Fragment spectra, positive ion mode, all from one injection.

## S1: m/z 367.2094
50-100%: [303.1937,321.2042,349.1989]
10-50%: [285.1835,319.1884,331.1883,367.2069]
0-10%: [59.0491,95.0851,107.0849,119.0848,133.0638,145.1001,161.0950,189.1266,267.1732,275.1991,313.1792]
C20H31O6+; most likely C20H30O6 as [M+H]+. No structure assigned. Confidence 0.91. It comes off at 6.2 min.
Peak formulas, by exact mass: 59.0491: C3H7O+; 95.0851: C7H11+; 107.0849: C8H11+; 119.0848: C9H11+; 133.0638: C9H9O+; 145.1001: C11H13+; 161.0950: C11H13O+; 189.1266: C13H17O+; 267.1732: C19H23O+; 275.1991: C18H27O2+ loss of C2H4O4; 285.1835: C19H25O2+ loss of CH6O4; 303.1937: C19H27O3+ loss of CH2O2 + H2O; 319.1884: C19H27O4+ loss of CH4O2; 321.2042: C19H29O4+ loss of CH2O2; 331.1883: C20H27O4+ loss of 2 H2O; 349.1989: C20H29O5+ loss of H2O; 367.2069: C20H31O6+ precursor

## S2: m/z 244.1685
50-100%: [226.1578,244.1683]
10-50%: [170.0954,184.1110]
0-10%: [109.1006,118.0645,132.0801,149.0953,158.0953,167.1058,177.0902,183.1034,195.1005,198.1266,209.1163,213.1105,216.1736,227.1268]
C16H22NO+; most likely C16H21NO as [M+H]+. No structure assigned. Confidence 0.76. It comes off at 6.3 min.
Peak formulas, by exact mass: 109.1006: C8H13+; 118.0645: C8H8N+; 132.0801: C9H10N+; 149.0953: C10H13O+ loss of C6H9N; 158.0953: C11H12N+ loss of C5H10O; 170.0954: C12H12N+ loss of C4H10O; 184.1110: C13H14N+ loss of C3H8O; 198.1266: C14H16N+ loss of C2H6O; 216.1736: C15H22N+ loss of CO; 226.1578: C16H20N+ loss of H2O; 244.1683: C16H22NO+ precursor
Candidates for C16H21NO [M+H]+, with the chance of each: 3-anilino-1,7,7-trimethylbicyclo[2.2.1]heptan-2-one, CC12CCC(C(Nc3ccccc3)C1=O)C2(C)C 0.08; CC12CCC(C(c3ccccc3N)C1=O)C2(C)C (in silico) 0.03; none of these 0.89

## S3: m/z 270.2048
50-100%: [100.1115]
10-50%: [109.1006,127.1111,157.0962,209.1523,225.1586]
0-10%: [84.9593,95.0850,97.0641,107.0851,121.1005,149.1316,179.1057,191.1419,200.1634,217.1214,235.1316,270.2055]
Composition C15H28NO3+; not identified further. Confidence 0.95. It comes off at 6.2 min.
Peak formulas, by exact mass: 95.0850: C7H11+; 97.0641: C6H9O+; 100.1115: C6H14N+; 107.0851: C8H11+; 109.1006: C8H13+; 121.1005: C9H13+; 127.1111: C8H15O+; 149.1316: C11H17+; 191.1419: C13H19O+ loss of C2H9NO2; 200.1634: C11H22NO2+ loss of C4H6O; 209.1523: C13H21O2+ loss of C2H7NO; 270.2055: C15H28NO3+ precursor

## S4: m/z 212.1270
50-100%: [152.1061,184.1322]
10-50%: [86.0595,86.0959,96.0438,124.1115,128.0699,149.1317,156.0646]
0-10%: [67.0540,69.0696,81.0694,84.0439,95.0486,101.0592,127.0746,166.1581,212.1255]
Composition C11H18NO3+; not identified further. Class: Carboxylic acids and derivatives. Confidence 0.98. It comes off at 6.2 min.
Peak formulas, by exact mass: 67.0540: C5H7+; 69.0696: C5H9+; 81.0694: C6H9+; 84.0439: C4H6NO+; 86.0595: C4H8NO+; 86.0959: C5H12N+; 95.0486: C6H7O+; 96.0438: C5H6NO+; 101.0592: C5H9O2+; 124.1115: C8H14N+ loss of C3H4O3; 127.0746: C7H11O2+ loss of C4H7NO; 128.0699: C6H10NO2+ loss of C5H8O; 152.1061: C9H14NO+ loss of C2H4O2; 156.0646: C7H10NO3+ loss of C4H8; 184.1322: C10H18NO2+ loss of CO; 212.1255: C11H18NO3+ precursor

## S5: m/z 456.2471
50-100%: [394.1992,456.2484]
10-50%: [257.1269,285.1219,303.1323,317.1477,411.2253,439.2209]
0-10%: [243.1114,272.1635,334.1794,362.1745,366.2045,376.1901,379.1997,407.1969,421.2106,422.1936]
Composition C25H34N3O5+; not identified further. Confidence 0.99. It comes off at 6.3 min.
Peak formulas, by exact mass: 243.1114: C14H15N2O2+; 257.1269: C15H17N2O2+; 285.1219: C16H17N2O3+; 303.1323: C16H19N2O4+; 317.1477: C17H21N2O4+; 366.2045: C23H28NO3+ loss of C2H6N2O2; 379.1997: C23H27N2O3+ loss of C2H7NO2; 394.1992: C24H28NO4+ loss of CH6N2O; 411.2253: C24H31N2O4+ loss of CH3NO; 421.2106: C25H29N2O4+ loss of H2O + NH3; 439.2209: C25H31N2O5+ loss of NH3; 456.2484: C25H34N3O5+ precursor

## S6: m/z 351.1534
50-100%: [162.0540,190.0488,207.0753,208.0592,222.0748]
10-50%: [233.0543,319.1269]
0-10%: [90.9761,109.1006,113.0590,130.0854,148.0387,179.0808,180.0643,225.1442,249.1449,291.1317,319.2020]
Ion formula probably C17H23N2O6+. Confidence 0.84. It comes off at 6.3 min.
Peak formulas, by exact mass: 113.0590: C6H9O2+; 162.0540: C9H8NO2+; 190.0488: C10H8NO3+; 207.0753: C10H11N2O3+; 208.0592: C10H10NO4+; 222.0748: C11H12NO4+; 233.0543: C11H9N2O4+; 319.1269: C16H19N2O5+ loss of CH4O

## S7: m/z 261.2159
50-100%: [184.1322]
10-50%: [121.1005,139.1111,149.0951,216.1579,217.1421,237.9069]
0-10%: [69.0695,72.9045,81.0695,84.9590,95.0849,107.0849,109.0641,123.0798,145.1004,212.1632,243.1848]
Composition C13H29N2O3+; not identified further. This ion alone may not settle the call. Confidence 0.98. It comes off at 6.1 min.
Peak formulas, by exact mass: 69.0695: C5H9+; 81.0695: C6H9+; 95.0849: C7H11+; 107.0849: C8H11+; 109.0641: C7H9O+; 121.1005: C9H13+; 123.0798: C8H11O+; 139.1111: C9H15O+; 184.1322: C10H18NO2+ loss of C3H11NO; 212.1632: C12H22NO2+ loss of CH7NO; 216.1579: C11H22NO3+ loss of C2H7N

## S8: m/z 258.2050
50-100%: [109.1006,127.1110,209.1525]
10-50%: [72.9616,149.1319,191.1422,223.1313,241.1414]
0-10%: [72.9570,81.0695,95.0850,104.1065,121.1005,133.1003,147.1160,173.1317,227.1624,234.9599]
C14H28NO3+; most likely C14H24O3 as [M+NH4]+. No structure assigned. Confidence 0.99. It comes off at 6.2 min.
Peak formulas, by exact mass: 81.0695: C6H9+; 95.0850: C7H11+; 109.1006: C8H13+; 121.1005: C9H13+; 127.1110: C8H15O+; 133.1003: C10H13+; 147.1160: C11H15+; 149.1319: C11H17+; 173.1317: C13H17+ loss of CH11NO3; 191.1422: C13H19O+ loss of CH9NO2; 209.1525: C13H21O2+ loss of CH7NO; 227.1624: C13H23O3+ loss of CH5N

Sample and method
Listed for the study as a whole: environmental samples, Synechococcus
MS platform: Q Exactive Plus
Preparation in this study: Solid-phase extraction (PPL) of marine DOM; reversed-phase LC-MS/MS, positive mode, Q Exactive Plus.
Sample metadata: material: algal extract; method: positive mode MS2, Q Exactive Plus
Dataset: DOM Inter-Laboratory-LCMS-2021-Lab030
Repository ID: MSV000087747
